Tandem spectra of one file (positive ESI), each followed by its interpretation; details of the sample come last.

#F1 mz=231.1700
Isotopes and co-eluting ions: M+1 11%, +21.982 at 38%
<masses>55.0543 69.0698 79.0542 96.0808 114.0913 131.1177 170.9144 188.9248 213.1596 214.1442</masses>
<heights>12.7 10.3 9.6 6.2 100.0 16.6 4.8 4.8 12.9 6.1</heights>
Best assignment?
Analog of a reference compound (CCCC(=O)NCCCCCC(=O)O); mass difference +29.0265, +CH3N. Formula C11H22N2O3, [M+H]+. The formula is firmer than the structure. RT 3.2 min. CE 60.

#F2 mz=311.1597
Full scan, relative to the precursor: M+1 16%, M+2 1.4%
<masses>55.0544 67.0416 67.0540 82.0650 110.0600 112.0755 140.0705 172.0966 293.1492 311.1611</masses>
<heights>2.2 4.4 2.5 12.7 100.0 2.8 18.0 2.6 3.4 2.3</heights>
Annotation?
Ion formula C15H23N2O5+; adduct and structure open. RT 3.4 min. CE 60.

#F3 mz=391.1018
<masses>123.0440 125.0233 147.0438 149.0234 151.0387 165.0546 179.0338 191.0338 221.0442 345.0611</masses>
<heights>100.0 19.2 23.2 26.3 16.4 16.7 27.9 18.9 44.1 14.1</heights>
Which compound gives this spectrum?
C19H19O9+; most likely C19H18O9 as [M+H]+. No structure assigned. RT 3.4 min. CE 60.

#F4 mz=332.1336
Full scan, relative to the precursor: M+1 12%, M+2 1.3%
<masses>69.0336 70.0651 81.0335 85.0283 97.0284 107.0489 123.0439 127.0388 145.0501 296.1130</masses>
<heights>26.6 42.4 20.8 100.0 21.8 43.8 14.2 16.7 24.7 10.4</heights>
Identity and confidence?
Ion formula C14H22NO8+; adduct and structure open. RT 3.1 min. CE 60.

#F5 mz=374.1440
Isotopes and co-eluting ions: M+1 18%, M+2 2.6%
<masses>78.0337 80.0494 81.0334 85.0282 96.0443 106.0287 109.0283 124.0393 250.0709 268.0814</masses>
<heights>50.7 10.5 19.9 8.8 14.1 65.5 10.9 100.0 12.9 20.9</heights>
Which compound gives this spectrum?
Assigned ions: 124.0393 C6H6NO2+, 106.0287 C6H4NO+. Ion formula C16H24NO9+; adduct and structure open. RT 3.2 min. CE 60.

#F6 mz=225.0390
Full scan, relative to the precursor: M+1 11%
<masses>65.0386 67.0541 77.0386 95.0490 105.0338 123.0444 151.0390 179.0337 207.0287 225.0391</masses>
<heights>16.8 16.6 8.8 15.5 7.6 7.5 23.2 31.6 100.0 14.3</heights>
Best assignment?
Fragment formulas: 207.0287 C10H7O5+, 179.0337 C9H7O4+. C10H9O6+; most likely C10H8O6 as [M+H]+. No structure assigned. RT 3.0 min. CE 60.

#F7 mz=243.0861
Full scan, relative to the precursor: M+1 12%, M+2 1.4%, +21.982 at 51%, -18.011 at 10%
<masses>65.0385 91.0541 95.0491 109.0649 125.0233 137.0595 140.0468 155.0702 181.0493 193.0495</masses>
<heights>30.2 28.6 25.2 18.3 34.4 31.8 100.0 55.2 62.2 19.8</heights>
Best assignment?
C11H15O6+; most likely C11H14O6 as [M+H]+. No structure assigned. Class: Organooxygen compounds. RT 3.4 min. CE 60.
Ranked candidates for C11H14O6 [M+H]+: 2,3-dihydroxy-1-(4-hydroxy-3,5-dimethoxyphenyl)propan-1-one, COc1cc(C(=O)C(O)CO)cc(OC)c1O, p=48% | methyl 2-hydroxy-2-(4-hydroxy-3,5-dimethoxyphenyl)acetate, COC(=O)C(O)c1cc(OC)c(O)c(OC)c1, p=3% | 3,3-dihydroxy-1-(4-hydroxy-3,5-dimethoxyphenyl)propan-1-one, COc1cc(C(=O)CC(O)O)cc(OC)c1O, p=3% | other, p=46%

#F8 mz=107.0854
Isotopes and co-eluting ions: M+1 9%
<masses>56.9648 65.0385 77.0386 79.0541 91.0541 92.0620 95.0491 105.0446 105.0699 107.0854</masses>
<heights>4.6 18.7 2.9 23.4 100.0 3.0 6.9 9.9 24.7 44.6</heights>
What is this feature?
Ion formula C8H11+; adduct and structure open. RT 3.3 min. CE 60.
Ranked candidates for C8H12O [M+H-H2O]+: 2,5-dimethylcyclohexa-2,4-dien-1-ol, CC1=CC=C(C)C(O)C1, p=7% | 1,5-dimethylcyclohexa-2,4-dien-1-ol, CC1=CC=CC(C)(O)C1, p=6% | 1,4-dimethylcyclohexa-2,4-dien-1-ol, CC1=CCC(C)(O)C=C1, p=5% | other, p=82%

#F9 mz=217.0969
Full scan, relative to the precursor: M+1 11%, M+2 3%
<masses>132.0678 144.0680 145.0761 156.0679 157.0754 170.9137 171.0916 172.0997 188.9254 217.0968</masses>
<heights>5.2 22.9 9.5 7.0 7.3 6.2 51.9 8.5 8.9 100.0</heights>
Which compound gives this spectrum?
Ion formula C12H13N2O2+; adduct and structure open. RT 3.0 min. CE 60.

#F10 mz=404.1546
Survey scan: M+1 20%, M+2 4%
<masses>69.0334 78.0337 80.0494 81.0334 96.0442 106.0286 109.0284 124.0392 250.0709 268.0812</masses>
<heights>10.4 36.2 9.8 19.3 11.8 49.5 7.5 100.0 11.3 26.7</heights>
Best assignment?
Fragments: 268.0812 C12H14NO6+, 124.0392 C6H6NO2+, 106.0286 C6H4NO+, 96.0442 C5H6NO+, 81.0334 C5H5O+, 78.0337 C5H4N+. Ion formula C17H26NO10+; adduct and structure open. RT 3.0 min. CE 60.

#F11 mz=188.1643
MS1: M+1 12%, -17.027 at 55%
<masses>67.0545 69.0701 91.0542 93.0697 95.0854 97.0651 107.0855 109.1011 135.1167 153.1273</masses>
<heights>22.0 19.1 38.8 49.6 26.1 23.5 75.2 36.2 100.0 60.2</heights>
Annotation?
Fragments: 153.1273 C10H17O+, 135.1167 C10H15+, 107.0855 C8H11+, 93.0697 C7H9+. C10H22NO2+; most likely C10H18O2 as [M+NH4]+. No structure assigned. RT 3.3 min. CE 60.
Ranked candidates for C10H18O2 [M+NH4]+: 2-exo-hydroxy-1,8-cineole, CC1(C)OC2(C)CCC1CC2O, p=11% | Sobrerol, CC1=CCC(C(C)(C)O)CC1O, p=11% | other, p=78%

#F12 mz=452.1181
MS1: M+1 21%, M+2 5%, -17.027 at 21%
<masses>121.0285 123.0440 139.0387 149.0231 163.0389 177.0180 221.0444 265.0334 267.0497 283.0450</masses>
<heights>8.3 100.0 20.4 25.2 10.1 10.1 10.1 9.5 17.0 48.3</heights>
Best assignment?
Peaks explained: 283.0450 C12H11O8+, 123.0440 C7H7O2+. C20H22NO11+; most likely C20H18O11 as [M+NH4]+. No structure assigned. RT 3.1 min. CE 60.

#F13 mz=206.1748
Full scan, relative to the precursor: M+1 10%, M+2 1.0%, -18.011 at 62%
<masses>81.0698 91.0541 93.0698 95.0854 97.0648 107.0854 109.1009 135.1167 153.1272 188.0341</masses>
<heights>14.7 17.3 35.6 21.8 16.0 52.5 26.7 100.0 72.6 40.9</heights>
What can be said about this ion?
Assigned ions: 153.1272 C10H17O+, 135.1167 C10H15+, 109.1009 C8H13+, 107.0854 C8H11+, 95.0854 C7H11+, 93.0698 C7H9+. C10H24NO3+; most likely C10H20O3 as [M+NH4]+. No structure assigned. RT 3.3 min. CE 60.
Ranked candidates for C10H20O3 [M+NH4]+: p-Menthane-1,2,8-triol, CC(C)(O)C1CCC(C)(O)C(O)C1, p=11% | other, p=89%

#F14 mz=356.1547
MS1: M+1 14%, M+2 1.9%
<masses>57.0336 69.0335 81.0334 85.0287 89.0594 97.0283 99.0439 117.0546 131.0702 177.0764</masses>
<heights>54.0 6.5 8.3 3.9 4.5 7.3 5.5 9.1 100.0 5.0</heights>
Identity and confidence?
Ion formula C13H26NO10+; adduct and structure open. RT 3.4 min. CE 60.

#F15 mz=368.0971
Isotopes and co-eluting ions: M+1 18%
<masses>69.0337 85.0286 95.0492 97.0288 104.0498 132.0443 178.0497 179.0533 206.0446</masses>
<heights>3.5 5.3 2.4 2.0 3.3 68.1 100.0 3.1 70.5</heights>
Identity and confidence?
Ion formula C16H18NO9+; adduct and structure open. RT 3.0 min. CE 60.

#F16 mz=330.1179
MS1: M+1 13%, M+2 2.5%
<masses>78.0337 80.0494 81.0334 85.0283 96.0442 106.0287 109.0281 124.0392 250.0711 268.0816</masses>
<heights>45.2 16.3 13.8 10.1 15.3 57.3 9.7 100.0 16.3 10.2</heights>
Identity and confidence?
Ion formula C14H20NO8+; adduct and structure open. Class: Pyridines and derivatives. RT 3.1 min. CE 60.

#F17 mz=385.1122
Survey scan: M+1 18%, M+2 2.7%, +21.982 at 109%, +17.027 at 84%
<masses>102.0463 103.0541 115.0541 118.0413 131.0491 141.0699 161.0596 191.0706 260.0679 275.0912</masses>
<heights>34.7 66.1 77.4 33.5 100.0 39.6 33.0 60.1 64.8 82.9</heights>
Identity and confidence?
Tentative composition C17H21O10+. RT 3.2 min. CE 60.

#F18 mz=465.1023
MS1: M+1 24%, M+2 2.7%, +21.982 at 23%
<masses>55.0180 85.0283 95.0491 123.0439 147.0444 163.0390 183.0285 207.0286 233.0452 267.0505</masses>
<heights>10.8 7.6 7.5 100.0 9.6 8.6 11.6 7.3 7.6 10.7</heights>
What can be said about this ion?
Ion formula C21H21O12+; adduct and structure open. RT 3.1 min. CE 60.

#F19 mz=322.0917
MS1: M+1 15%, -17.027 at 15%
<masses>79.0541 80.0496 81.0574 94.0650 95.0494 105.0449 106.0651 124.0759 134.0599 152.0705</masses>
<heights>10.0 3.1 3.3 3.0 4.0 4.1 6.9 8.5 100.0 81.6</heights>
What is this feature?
Tentative composition C15H16NO7+. RT 2.9 min. CE 60.

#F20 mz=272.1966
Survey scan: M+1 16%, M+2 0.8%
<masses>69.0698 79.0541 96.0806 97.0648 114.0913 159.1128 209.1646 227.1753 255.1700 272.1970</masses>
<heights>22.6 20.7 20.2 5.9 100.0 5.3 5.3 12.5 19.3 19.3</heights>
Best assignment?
C13H26N3O3+; most likely C13H25N3O3 as [M+H]+. No structure assigned. RT 3.1 min. CE 60.
Ranked candidates for C13H25N3O3 [M+H]+: NC(=O)CCCCCNC(=O)CCCCCNC=O (in silico), p=12% | other, p=88%

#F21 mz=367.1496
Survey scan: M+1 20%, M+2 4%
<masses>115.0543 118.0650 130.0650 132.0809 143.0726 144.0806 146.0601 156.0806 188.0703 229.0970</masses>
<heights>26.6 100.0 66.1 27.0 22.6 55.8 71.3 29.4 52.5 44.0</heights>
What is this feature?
Formula C17H22N2O7, ion [M+H]+. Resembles 1-beta-D-Glucopyranosyl-L-tryptophan (NC(Cc1cn(C2OC(CO)C(O)C(O)C2O)c2ccccc12)C(=O)O) but not peak for peak; possibly an isomer. RT 3.1 min. CE 60.

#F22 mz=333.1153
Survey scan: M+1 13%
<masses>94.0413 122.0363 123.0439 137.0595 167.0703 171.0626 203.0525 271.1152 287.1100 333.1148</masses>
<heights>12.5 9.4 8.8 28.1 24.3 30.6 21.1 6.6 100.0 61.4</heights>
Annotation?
C12H22NaO9+; most likely C12H22O9 as [M+Na]+. No structure assigned. This ion alone may not settle the call. RT 3.4 min. CE 60.

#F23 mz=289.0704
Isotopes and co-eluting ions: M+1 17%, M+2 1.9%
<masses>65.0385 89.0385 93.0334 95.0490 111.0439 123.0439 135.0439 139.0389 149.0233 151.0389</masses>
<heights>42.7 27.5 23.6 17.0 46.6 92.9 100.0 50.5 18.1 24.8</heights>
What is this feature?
Fragments: 135.0439 C8H7O2+, 123.0439 C7H7O2+. C15H13O6+; most likely C15H12O6 as [M+H]+. No structure assigned. RT 3.0 min. CE 60.
Ranked candidates for C15H12O6 [M+H]+: 2-(3,4-dihydroxyphenyl)-2H-chromene-3,5,7-triol, OC1=Cc2c(O)cc(O)cc2OC1c1ccc(O)c(O)c1, p=11% | O=C1Oc2cc(O)cc(O)c2CC1c1ccc(O)cc1O, p=3% | 2-(2,6-dihydroxyphenyl)-5,7-dihydroxy-4H-chromen-3-one, O=C1Cc2c(O)cc(O)cc2OC1c1c(O)cccc1O, p=3% | other, p=83%

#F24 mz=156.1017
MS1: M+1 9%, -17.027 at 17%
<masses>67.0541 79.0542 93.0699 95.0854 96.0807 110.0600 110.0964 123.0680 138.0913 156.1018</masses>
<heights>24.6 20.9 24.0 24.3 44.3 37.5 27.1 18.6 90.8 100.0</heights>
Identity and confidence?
C8H14NO2+; most likely C8H13NO2 as [M+H]+. No structure assigned. RT 3.3 min. CE 60.

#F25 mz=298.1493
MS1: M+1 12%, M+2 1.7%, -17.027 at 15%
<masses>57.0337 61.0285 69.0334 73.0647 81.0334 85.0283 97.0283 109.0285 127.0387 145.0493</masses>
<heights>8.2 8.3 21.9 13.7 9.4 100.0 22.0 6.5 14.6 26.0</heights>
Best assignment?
Main product ions: 145.0493 C6H9O4+, 97.0283 C5H5O2+, 85.0283 C4H5O2+, 69.0334 C4H5O+. Ion formula C11H24NO8+; adduct and structure open. RT 3.0 min. CE 60.

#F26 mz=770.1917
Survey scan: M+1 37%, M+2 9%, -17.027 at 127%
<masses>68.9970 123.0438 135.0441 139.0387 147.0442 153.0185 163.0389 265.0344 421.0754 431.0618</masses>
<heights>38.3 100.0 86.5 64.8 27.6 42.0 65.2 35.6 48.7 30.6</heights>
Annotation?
Fragments: 163.0389 C9H7O3+, 139.0387 C7H7O3+, 135.0441 C8H7O2+, 123.0438 C7H7O2+. Ion formula C36H36NO18+; adduct and structure open. RT 2.9 min. CE 60.

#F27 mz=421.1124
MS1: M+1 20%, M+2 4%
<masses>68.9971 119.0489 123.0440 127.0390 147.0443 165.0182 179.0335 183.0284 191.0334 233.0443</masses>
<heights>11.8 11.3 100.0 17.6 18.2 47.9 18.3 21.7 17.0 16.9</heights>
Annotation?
C20H21O10+; most likely C20H20O10 as [M+H]+. No structure assigned. RT 3.0 min. CE 60.

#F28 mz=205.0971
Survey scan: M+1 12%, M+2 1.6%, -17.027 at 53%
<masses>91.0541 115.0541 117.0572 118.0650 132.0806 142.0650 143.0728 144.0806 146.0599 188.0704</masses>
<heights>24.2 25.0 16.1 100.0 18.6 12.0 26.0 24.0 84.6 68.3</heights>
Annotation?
Putatively Tryptophan (C11H12N2O2, [M+H]+): NC(Cc1c[nH]c2ccccc12)C(=O)O. RT 3.1 min. CE 60.

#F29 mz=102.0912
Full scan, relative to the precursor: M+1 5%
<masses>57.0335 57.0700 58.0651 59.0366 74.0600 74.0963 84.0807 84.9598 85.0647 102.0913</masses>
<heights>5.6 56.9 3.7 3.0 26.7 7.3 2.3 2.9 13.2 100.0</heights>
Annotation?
Assigned ions: 85.0647 C5H9O+, 74.0963 C4H12N+, 74.0600 C3H8NO+, 58.0651 C3H8N+, 57.0700 C4H9+, 57.0335 C3H5O+. Ion formula C5H12NO+; adduct and structure open. RT 3.2 min. CE 60.

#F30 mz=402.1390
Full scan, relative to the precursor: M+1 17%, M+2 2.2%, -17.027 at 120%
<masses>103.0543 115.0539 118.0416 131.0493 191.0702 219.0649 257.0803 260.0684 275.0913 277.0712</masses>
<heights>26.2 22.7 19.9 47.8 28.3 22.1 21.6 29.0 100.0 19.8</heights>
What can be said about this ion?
Fragment formulas: 275.0913 C15H15O5+, 219.0649 C12H11O4+, 191.0702 C11H11O3+, 131.0493 C9H7O+, 115.0539 C9H7+, 103.0543 C8H7+. C17H24NO10+; most likely C17H20O10 as [M+NH4]+. No structure assigned. RT 3.2 min. CE 60.

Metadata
Source: Quercus ilex
MS platform: Thermo Q Exactive Orbitrap
Study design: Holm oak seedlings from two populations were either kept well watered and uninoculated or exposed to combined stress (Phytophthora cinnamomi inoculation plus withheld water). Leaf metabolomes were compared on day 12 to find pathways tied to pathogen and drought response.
Material: leaf
Method: positive mode
Time: day 12
Treatment: control (watered, not inoculated)
Run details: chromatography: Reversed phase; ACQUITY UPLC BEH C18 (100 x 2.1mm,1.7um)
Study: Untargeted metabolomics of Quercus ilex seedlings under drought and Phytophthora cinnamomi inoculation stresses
